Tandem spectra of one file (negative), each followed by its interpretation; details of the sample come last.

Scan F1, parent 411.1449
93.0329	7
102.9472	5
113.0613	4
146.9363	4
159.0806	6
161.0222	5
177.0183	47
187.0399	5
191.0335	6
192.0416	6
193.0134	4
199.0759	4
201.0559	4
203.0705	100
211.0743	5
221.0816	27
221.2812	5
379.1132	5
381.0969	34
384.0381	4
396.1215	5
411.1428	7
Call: C23H23O7-; most likely C23H24O7 as [M-H]-. No structure assigned.
Assigned peaks: m/z 159.0806 C11H11O- | m/z 187.0399 C11H7O3- | m/z 199.0759 C13H11O2- | m/z 201.0559 C12H9O3- | m/z 203.0705 C12H11O3- | m/z 221.0816 C12H13O4- (C11H10O3 lost) | m/z 381.0969 C21H17O7- (C2H6 lost) | m/z 411.1428 C23H23O7- precursor
Structure candidates for C23H24O7 [M-H]-, most likely first: COc1cc2c(cc1OC)C1C(=O)c3ccc(O)c(CC=C(C)C)c3OC1C(O)O2 (in silico) (0.12) | something else (0.88)

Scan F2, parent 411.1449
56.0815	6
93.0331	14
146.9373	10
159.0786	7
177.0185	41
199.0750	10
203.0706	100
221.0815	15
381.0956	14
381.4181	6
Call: C23H23O7-; most likely C23H24O7 as [M-H]-. No structure assigned.
Assigned peaks: m/z 177.0185 C9H5O4- | m/z 203.0706 C12H11O3- | m/z 221.0815 C12H13O4- (C11H10O3 lost)
Structure candidates for C23H24O7 [M-H]-, most likely first: COc1cc2c(cc1OC)C1C(=O)c3ccc(O)c(CC=C(C)C)c3OC1C(O)O2 (in silico) (0.12) | something else (0.88)

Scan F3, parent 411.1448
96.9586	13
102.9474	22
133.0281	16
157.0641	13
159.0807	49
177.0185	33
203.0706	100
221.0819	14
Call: C23H23O7-; most likely C23H24O7 as [M-H]-. No structure assigned.
Assigned peaks: m/z 159.0807 C11H11O- | m/z 177.0185 C9H5O4- | m/z 203.0706 C12H11O3- | m/z 221.0819 C12H13O4- (C11H10O3 lost)

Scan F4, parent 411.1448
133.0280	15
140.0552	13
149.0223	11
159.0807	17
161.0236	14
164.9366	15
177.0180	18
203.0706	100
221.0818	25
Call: C23H23O7-; most likely C23H24O7 as [M-H]-. No structure assigned.
Assigned peaks: m/z 159.0807 C11H11O- | m/z 161.0236 C9H5O3- | m/z 203.0706 C12H11O3- | m/z 221.0818 C12H13O4- (C11H10O3 lost)

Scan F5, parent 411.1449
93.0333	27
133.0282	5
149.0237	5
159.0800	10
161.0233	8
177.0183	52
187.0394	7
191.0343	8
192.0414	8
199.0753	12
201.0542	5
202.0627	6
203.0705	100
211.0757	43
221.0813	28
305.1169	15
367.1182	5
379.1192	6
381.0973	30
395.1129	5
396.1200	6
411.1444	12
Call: C23H23O7-; most likely C23H24O7 as [M-H]-. No structure assigned.
Assigned peaks: m/z 149.0237 C8H5O3- | m/z 187.0394 C11H7O3- | m/z 191.0343 C10H7O4- | m/z 203.0705 C12H11O3- | m/z 211.0757 C14H11O2- | m/z 221.0813 C12H13O4- (C11H10O3 lost) | m/z 367.1182 C21H19O6- (C2H4O lost) | m/z 379.1192 C22H19O6- (CH4O lost) | m/z 381.0973 C21H17O7- (C2H6 lost) | m/z 395.1129 C22H19O7- (CH4 lost) | m/z 411.1444 C23H23O7- precursor
Structure candidates for C23H24O7 [M-H]-, most likely first: COc1cc2c(cc1OC)C1C(=O)c3ccc(O)c(CC=C(C)C)c3OC1C(O)O2 (in silico) (0.12) | something else (0.88)

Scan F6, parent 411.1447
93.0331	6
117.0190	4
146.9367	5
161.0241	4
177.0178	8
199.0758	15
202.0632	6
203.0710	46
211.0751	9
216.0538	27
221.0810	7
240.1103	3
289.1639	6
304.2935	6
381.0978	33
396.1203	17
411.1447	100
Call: C23H23O7-; most likely C23H24O7 as [M-H]-. No structure assigned.
Assigned peaks: m/z 117.0190 C4H5O4- | m/z 161.0241 C9H5O3- | m/z 199.0758 C13H11O2- | m/z 202.0632 C12H10O3-• | m/z 203.0710 C12H11O3- | m/z 221.0810 C12H13O4- (C11H10O3 lost) | m/z 381.0978 C21H17O7- (C2H6 lost) | m/z 396.1203 C22H20O7-• | m/z 411.1447 C23H23O7- precursor

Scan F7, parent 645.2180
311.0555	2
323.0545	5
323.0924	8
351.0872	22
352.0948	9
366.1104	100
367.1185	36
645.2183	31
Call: C32H37O14-; most likely C32H38O14 as [M-H]-. No structure assigned.
Assigned peaks: m/z 323.0924 C19H15O5- | m/z 351.0872 C20H15O6- | m/z 366.1104 C21H18O6-• | m/z 367.1185 C21H19O6- | m/z 645.2183 C32H37O14- precursor
Structure candidates for C32H38O14 [M-H]-, most likely first: Sagittatoside B, COc1ccc(-c2oc3c(CC=C(C)C)c(O)cc(O)c3c(=O)c2OC2OC(C)C(O)C(O)C2OC2OCC(O)C(O)C2O)cc1 (0.10) | something else (0.90)

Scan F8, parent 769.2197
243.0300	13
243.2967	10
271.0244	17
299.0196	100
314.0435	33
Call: The ion is C34H41O20-.
Assigned peaks: m/z 243.0300 C13H7O5- | m/z 314.0435 C16H10O7-•
Structure candidates for C34H42O20 [M-H]-, most likely first: Typhaneoside, COc1cc(-c2oc3cc(O)cc(O)c3c(=O)c2OC2OC(COC3OC(C)C(O)C(O)C3O)C(O)C(O)C2OC2OC(C)C(O)C(O)C2O)ccc1O (0.07) | COc1c(O)cc2oc(-c3ccc(O)cc3)c(OC3OC(COC4OC(C)C(O)C(O)C4O)C(O)C(O)C3OC3OC(C)C(O)C(O)C3O)c(=O)c2c1O (0.07) | something else (0.86)

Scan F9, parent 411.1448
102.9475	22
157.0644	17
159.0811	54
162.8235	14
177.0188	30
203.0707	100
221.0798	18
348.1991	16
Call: C23H23O7-; most likely C23H24O7 as [M-H]-. No structure assigned.
Assigned peaks: m/z 159.0811 C11H11O- | m/z 177.0188 C9H5O4- | m/z 203.0707 C12H11O3-

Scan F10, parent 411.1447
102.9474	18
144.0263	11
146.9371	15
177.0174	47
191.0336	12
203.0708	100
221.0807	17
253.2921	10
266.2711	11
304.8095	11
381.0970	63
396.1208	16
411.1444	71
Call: C23H23O7-; most likely C23H24O7 as [M-H]-. No structure assigned.
Assigned peaks: m/z 203.0708 C12H11O3- | m/z 381.0970 C21H17O7- (C2H6 lost) | m/z 396.1208 C22H20O7-• | m/z 411.1444 C23H23O7- precursor

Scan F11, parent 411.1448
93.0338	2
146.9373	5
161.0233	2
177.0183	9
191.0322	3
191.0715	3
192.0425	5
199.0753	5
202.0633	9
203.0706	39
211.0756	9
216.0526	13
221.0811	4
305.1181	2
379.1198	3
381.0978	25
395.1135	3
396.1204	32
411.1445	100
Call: C23H23O7-; most likely C23H24O7 as [M-H]-. No structure assigned.
Assigned peaks: m/z 93.0338 C6H5O- | m/z 191.0715 C11H11O3- | m/z 192.0425 C10H8O4-• | m/z 202.0633 C12H10O3-• | m/z 203.0706 C12H11O3- | m/z 211.0756 C14H11O2- | m/z 221.0811 C12H13O4- (C11H10O3 lost) | m/z 305.1181 C20H17O3- (C3H6O4 lost) | m/z 379.1198 C22H19O6- (CH4O lost) | m/z 381.0978 C21H17O7- (C2H6 lost) | m/z 395.1135 C22H19O7- (CH4 lost) | m/z 396.1204 C22H20O7-• | m/z 411.1445 C23H23O7- precursor

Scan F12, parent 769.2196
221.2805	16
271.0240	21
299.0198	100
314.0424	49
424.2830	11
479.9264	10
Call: The ion is C34H41O20-.
Assigned peaks: m/z 314.0424 C16H10O7-•
Structure candidates for C34H42O20 [M-H]-, most likely first: Typhaneoside, COc1cc(-c2oc3cc(O)cc(O)c3c(=O)c2OC2OC(COC3OC(C)C(O)C(O)C3O)C(O)C(O)C2OC2OC(C)C(O)C(O)C2O)ccc1O (0.07) | COc1c(O)cc2oc(-c3ccc(O)cc3)c(OC3OC(COC4OC(C)C(O)C(O)C4O)C(O)C(O)C3OC3OC(C)C(O)C(O)C3O)c(=O)c2c1O (0.07) | something else (0.86)

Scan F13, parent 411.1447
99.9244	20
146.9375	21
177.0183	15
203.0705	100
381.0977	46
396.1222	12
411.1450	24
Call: C23H23O7-; most likely C23H24O7 as [M-H]-. No structure assigned.
Assigned peaks: m/z 203.0705 C12H11O3- | m/z 381.0977 C21H17O7- (C2H6 lost) | m/z 396.1222 C22H20O7-• | m/z 411.1450 C23H23O7- precursor
Structure candidates for C23H24O7 [M-H]-, most likely first: COc1cc2c(cc1OC)C1C(=O)c3ccc(O)c(CC=C(C)C)c3OC1C(O)O2 (in silico) (0.11) | Dihydroamorphigenin, COc1cc2c(cc1OC)C1C(=O)c3ccc4c(c3OC1CO2)CC(C(C)CO)O4 (0.03) | something else (0.86)

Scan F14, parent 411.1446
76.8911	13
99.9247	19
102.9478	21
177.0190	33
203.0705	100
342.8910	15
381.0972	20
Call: C23H23O7-; most likely C23H24O7 as [M-H]-. No structure assigned.
Assigned peaks: m/z 177.0190 C9H5O4- | m/z 203.0705 C12H11O3- | m/z 381.0972 C21H17O7- (C2H6 lost)
Structure candidates for C23H24O7 [M-H]-, most likely first: COc1cc2c(cc1OC)C1C(=O)c3ccc(O)c(CC=C(C)C)c3OC1C(O)O2 (in silico) (0.11) | Dihydroamorphigenin, COc1cc2c(cc1OC)C1C(=O)c3ccc4c(c3OC1CO2)CC(C(C)CO)O4 (0.03) | something else (0.86)

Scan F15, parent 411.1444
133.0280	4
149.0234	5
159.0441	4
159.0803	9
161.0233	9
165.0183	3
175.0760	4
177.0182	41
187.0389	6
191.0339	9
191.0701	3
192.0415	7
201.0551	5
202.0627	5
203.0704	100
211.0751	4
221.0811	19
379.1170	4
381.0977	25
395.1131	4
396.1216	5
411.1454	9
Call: C23H23O7-; most likely C23H24O7 as [M-H]-. No structure assigned. Likely class: Isoflavonoids.
Assigned peaks: m/z 175.0760 C11H11O2- | m/z 201.0551 C12H9O3- | m/z 203.0704 C12H11O3- | m/z 221.0811 C12H13O4- (C11H10O3 lost) | m/z 381.0977 C21H17O7- (C2H6 lost) | m/z 395.1131 C22H19O7- (CH4 lost) | m/z 411.1454 C23H23O7- precursor
Structure candidates for C23H24O7 [M-H]-, most likely first: COc1cc2c(cc1OC)C1C(=O)c3ccc(O)c(CC=C(C)C)c3OC1C(O)O2 (in silico) (0.12) | something else (0.88)

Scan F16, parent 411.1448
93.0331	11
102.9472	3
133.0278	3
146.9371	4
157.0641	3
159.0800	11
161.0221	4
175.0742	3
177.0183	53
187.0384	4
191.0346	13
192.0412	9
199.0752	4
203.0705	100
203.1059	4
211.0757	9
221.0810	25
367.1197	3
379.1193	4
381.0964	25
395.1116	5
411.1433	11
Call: C23H23O7-; most likely C23H24O7 as [M-H]-. No structure assigned. Likely class: Isoflavonoids.
Assigned peaks: m/z 191.0346 C10H7O4- | m/z 203.0705 C12H11O3- | m/z 211.0757 C14H11O2- | m/z 221.0810 C12H13O4- (C11H10O3 lost) | m/z 379.1193 C22H19O6- (CH4O lost) | m/z 411.1433 C23H23O7- precursor
Structure candidates for C23H24O7 [M-H]-, most likely first: COc1cc2c(cc1OC)C1C(=O)c3ccc(O)c(CC=C(C)C)c3OC1C(O)O2 (in silico) (0.12) | something else (0.88)
